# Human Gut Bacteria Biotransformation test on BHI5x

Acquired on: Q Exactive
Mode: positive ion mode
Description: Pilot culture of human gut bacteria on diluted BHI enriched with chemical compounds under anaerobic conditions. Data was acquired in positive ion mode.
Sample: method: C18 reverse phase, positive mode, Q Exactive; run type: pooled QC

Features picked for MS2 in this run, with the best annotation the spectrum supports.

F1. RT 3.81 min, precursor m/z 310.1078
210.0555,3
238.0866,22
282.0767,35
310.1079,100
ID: Tentative composition C18H16NO4+.
Assigned peaks: 210.0555 C13H8NO2+ (loss of C5H8O2); 238.0866 C15H12NO2+ (loss of C3H4O2); 282.0767 C16H12NO4+ (loss of C2H4); 310.1079 C18H16NO4+ (precursor)

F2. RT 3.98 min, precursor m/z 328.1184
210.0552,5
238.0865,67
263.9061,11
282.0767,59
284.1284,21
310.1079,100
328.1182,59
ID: C18H18NO5+; most likely C18H17NO5 as [M+H]+. No structure assigned.
Assigned peaks: 210.0552 C13H8NO2+ (loss of C5H10O3); 238.0865 C15H12NO2+ (loss of C3H6O3); 282.0767 C16H12NO4+ (loss of C2H6O); 284.1284 C17H18NO3+ (loss of CO2); 310.1079 C18H16NO4+ (loss of H2O); 328.1182 C18H18NO5+ (precursor)

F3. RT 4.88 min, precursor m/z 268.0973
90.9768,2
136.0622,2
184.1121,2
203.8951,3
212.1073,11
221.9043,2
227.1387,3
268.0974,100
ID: Ion formula C16H14NO3+; adduct and structure open. Class: Coumarins and derivatives.
Chance of each structure: Coumarin 343, O=C(O)c1cc2cc3c4c(c2oc1=O)CCCN4CCC3 as [M+H-H2O]+ (30%); Cc1cc(=O)oc2c1c(=O)n1c3c(cccc23)CCC1 as [M+H]+ (9%); not listed (61%)
Assigned peaks: 184.1121 C13H14N+ (loss of C3O3); 212.1073 C14H14NO+ (loss of C2O2); 268.0974 C16H14NO3+ (precursor)

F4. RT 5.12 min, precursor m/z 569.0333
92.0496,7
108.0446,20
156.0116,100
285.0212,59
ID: Ion formula C20H19Cl2N8O4S2+; adduct and structure open. Class: Benzene and substituted derivatives.
Assigned peaks: 92.0496 C6H6N+; 108.0446 C6H6NO+

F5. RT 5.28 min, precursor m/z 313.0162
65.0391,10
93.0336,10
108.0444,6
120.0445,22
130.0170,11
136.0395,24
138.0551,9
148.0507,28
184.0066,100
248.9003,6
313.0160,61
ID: C11H10ClN4O3S+; most likely C11H9ClN4O3S as [M+H]+. No structure assigned. Class: Benzene and substituted derivatives.
Chance of each structure for C11H9ClN4O3S [M+H]+: N-[4-[(6-chloropyridazin-3-yl)sulfamoyl]phenyl]formamide, O=CNc1ccc(S(=O)(=O)Nc2ccc(Cl)nn2)cc1 (in silico) (23%); not listed (77%)
Assigned peaks: 65.0391 C5H5+; 93.0336 C6H5O+; 108.0444 C6H6NO+; 120.0445 C7H6NO+ (loss of C4H4ClN3O2S); 130.0170 C4H5ClN3+ (loss of C7H5NO3S); 136.0395 C7H6NO2+ (loss of C4H4ClN3OS); 138.0551 C7H8NO2+ (loss of C4H2ClN3OS); 148.0507 C7H6N3O+ (loss of C4H4ClNO2S); 184.0066 C7H6NO3S+ (loss of C4H4ClN3); 313.0160 C11H10ClN4O3S+ (precursor)

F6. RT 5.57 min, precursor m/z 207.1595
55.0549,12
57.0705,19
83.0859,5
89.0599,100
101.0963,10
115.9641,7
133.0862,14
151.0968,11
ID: Ion formula C10H23O4+; adduct and structure open.
Assigned peaks: 55.0549 C4H7+ (loss of C6H16O4); 57.0705 C4H9+ (loss of C6H14O4); 83.0859 C6H11+ (loss of C4H12O4); 89.0599 C4H9O2+ (loss of C6H14O2); 101.0963 C6H13O+ (loss of C4H10O3); 133.0862 C6H13O3+ (loss of C4H10O); 151.0968 C6H15O4+ (loss of C4H8)

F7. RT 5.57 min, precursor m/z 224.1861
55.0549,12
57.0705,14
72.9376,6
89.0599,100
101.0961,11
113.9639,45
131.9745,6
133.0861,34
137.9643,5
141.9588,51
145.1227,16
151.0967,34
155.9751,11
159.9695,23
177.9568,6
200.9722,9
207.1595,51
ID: Triethylene glycol monobutyl ether, CCCCOCCOCCOCCO; C10H22O4, [M+NH4]+. No standard was run. Class: Organooxygen compounds.
Chance of each structure for C10H22O4 [M+NH4]+: Triethylene glycol monobutyl ether, CCCCOCCOCCOCCO (99%); not listed (1%)
Assigned peaks: 55.0549 C4H7+ (loss of C6H19NO4); 57.0705 C4H9+ from *CCCC; 89.0599 C4H9O2+ from *CCOCCO; 101.0961 C6H13O+ from *CCOCCCC; 145.1227 C8H17O2+ from *CCOCCOCCCC; 151.0967 C6H15O4+ from *OCCOCCOCCO; 207.1595 C10H23O4+ (loss of NH3)

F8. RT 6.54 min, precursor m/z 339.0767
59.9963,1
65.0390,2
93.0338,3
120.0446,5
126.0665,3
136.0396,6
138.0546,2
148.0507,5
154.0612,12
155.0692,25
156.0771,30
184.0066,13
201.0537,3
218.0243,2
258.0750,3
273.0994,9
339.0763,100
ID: C13H15N4O5S+; most likely C13H14N4O5S as [M+H]+. No structure assigned. Class: Benzene and substituted derivatives.
Chance of each structure for C13H14N4O5S [M+H]+: COc1cc(NS(=O)(=O)c2ccc(NC=O)cc2)nc(OC)n1 (49%); COc1cc(OC)nc(NS(=O)(=O)c2ccc(NC=O)cc2)n1 (in silico) (6%); not listed (45%)
Assigned peaks: 65.0390 C5H5+; 93.0338 C6H5O+; 120.0446 C7H6NO+; 126.0665 C5H8N3O+; 136.0396 C7H6NO2+; 138.0546 C7H8NO2+; 148.0507 C7H6N3O+ (loss of C6H9NO4S); 154.0612 C6H8N3O2+ (loss of C7H7NO3S); 155.0692 C6H9N3O2+•; 156.0771 C6H10N3O2+ (loss of C7H5NO3S); 184.0066 C7H6NO3S+ (loss of C6H9N3O2); 218.0243 C6H8N3O4S+ (loss of C7H7NO); 258.0750 C12H10N4O3+•; 273.0994 C13H13N4O3+ (loss of H2O2S); 339.0763 C13H15N4O5S+ (precursor)

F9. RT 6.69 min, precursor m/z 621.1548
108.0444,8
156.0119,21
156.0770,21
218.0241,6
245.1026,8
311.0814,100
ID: Ion formula C24H29N8O8S2+; adduct and structure open. Class: Benzene and substituted derivatives.
Assigned peaks: 108.0444 C6H6NO+; 156.0119 C6H6NO2S+; 156.0770 C6H10N3O2+

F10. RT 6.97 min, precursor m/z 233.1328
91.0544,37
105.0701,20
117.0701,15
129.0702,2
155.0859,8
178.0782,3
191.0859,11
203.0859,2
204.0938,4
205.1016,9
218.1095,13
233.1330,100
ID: Ion formula C18H17+; adduct and structure open.
Assigned peaks: 91.0544 C7H7+ (loss of C11H10); 105.0701 C8H9+ (loss of C10H8); 117.0701 C9H9+ (loss of C9H8); 129.0702 C10H9+ (loss of C8H8); 155.0859 C12H11+ (loss of C6H6); 191.0859 C15H11+ (loss of C3H6); 203.0859 C16H11+ (loss of C2H6); 204.0938 C16H12+•; 205.1016 C16H13+ (loss of C2H4); 218.1095 C17H14+•; 233.1330 C18H17+ (precursor)

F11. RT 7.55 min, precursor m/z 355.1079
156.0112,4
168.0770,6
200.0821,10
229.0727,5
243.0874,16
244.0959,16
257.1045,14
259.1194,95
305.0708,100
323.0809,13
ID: C14H19N4O5S+; most likely C14H18N4O5S as [M+H]+. No structure assigned.
Assigned peaks: 156.0112 C6H6NO2S+ (loss of C8H13N3O3); 168.0770 C7H10N3O2+ (loss of C7H9NO3S); 200.0821 C11H10N3O+ (loss of C3H9NO4S); 229.0727 C11H9N4O2+ (loss of C3H10O3S); 243.0874 C12H11N4O2+ (loss of C2H8O3S); 244.0959 C12H12N4O2+•; 257.1045 C13H13N4O2+ (loss of CH6O3S); 259.1194 C13H15N4O2+ (loss of CH4O3S); 305.0708 C13H13N4O3S+ (loss of CH6O2); 323.0809 C13H15N4O4S+ (loss of CH4O)

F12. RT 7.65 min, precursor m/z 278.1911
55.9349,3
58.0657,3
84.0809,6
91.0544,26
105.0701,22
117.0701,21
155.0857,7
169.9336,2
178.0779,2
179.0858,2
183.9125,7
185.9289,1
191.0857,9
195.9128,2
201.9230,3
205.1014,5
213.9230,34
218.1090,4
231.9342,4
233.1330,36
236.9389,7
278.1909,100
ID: Ion formula C20H24N+; adduct and structure open. Class: Dibenzocycloheptenes.
Assigned peaks: 58.0657 C3H8N+; 84.0809 C5H10N+ (loss of C15H14); 91.0544 C7H7+ (loss of C13H17N); 105.0701 C8H9+ (loss of C12H15N); 117.0701 C9H9+ (loss of C11H15N); 155.0857 C12H11+ (loss of C8H13N); 179.0858 C14H11+ (loss of C6H13N); 191.0857 C15H11+ (loss of C5H13N); 205.1014 C16H13+ (loss of C4H11N); 218.1090 C17H14+•; 233.1330 C18H17+ (loss of C2H7N); 278.1909 C20H24N+ (precursor)

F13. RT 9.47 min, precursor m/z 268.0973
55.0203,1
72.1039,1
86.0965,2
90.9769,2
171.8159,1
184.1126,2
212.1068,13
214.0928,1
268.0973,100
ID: Ion formula C16H14NO3+; adduct and structure open.
Chance of each structure: Coumarin 343, O=C(O)c1cc2cc3c4c(c2oc1=O)CCCN4CCC3 as [M+H-H2O]+ (30%); 1-(4-methoxyphenyl)-4-phenylazetidine-2,3-dione, COc1ccc(N2C(=O)C(=O)C2c2ccccc2)cc1 as [M+H]+ (4%); not listed (66%)
Assigned peaks: 184.1126 C13H14N+ (loss of C3O3); 212.1068 C14H14NO+ (loss of C2O2); 268.0973 C16H14NO3+ (precursor)

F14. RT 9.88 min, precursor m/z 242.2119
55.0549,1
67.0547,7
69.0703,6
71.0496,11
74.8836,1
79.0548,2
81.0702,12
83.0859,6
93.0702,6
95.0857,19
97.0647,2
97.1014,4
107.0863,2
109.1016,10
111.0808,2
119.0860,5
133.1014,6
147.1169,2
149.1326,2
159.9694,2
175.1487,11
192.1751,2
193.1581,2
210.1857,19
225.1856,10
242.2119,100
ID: Ion formula C14H28NO2+; adduct and structure open.
Assigned peaks: 55.0549 C4H7+ (loss of C10H21NO2); 67.0547 C5H7+ (loss of C9H21NO2); 69.0703 C5H9+ (loss of C9H19NO2); 71.0496 C4H7O+ (loss of C10H21NO); 79.0548 C6H7+ (loss of C8H21NO2); 81.0702 C6H9+ (loss of C8H19NO2); 83.0859 C6H11+ (loss of C8H17NO2); 93.0702 C7H9+ (loss of C7H19NO2); 95.0857 C7H11+ (loss of C7H17NO2); 97.0647 C6H9O+ (loss of C8H19NO); 97.1014 C7H13+ (loss of C7H15NO2); 107.0863 C8H11+ (loss of C6H17NO2); 109.1016 C8H13+ (loss of C6H15NO2); 111.0808 C7H11O+ (loss of C7H17NO); 119.0860 C9H11+ (loss of C5H17NO2); 133.1014 C10H13+ (loss of C4H15NO2); 147.1169 C11H15+ (loss of C3H13NO2); 149.1326 C11H17+ (loss of C3H11NO2); 175.1487 C13H19+ (loss of CH9NO2); 192.1751 C13H22N+ (loss of CH6O2); 193.1581 C13H21O+ (loss of CH7NO); 210.1857 C13H24NO+ (loss of CH4O); 225.1856 C14H25O2+ (loss of NH3); 242.2119 C14H28NO2+ (precursor)

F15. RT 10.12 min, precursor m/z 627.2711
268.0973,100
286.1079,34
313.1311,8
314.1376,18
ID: Ion formula C36H39N2O8+; adduct and structure open. Class: Coumarins and derivatives.
Chance of each structure for C18H19NO4 [2M+H]+: Coumarin 314, CCOC(=O)c1cc2cc3c4c(c2oc1=O)CCCN4CCC3 (30%); not listed (70%)
Assigned peaks: 268.0973 C16H14NO3+; 286.1079 C16H16NO4+

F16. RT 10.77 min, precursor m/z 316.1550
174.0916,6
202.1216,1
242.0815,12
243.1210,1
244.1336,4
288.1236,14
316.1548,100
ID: C18H22NO4+; most likely C18H21NO4 as [M+H]+. No structure assigned.
Assigned peaks: 174.0916 C11H12NO+ (loss of C7H10O3); 242.0815 C14H12NO3+ (loss of C4H10O); 244.1336 C15H18NO2+ (loss of C3H4O2); 288.1236 C16H18NO4+ (loss of C2H4); 316.1548 C18H22NO4+ (precursor)
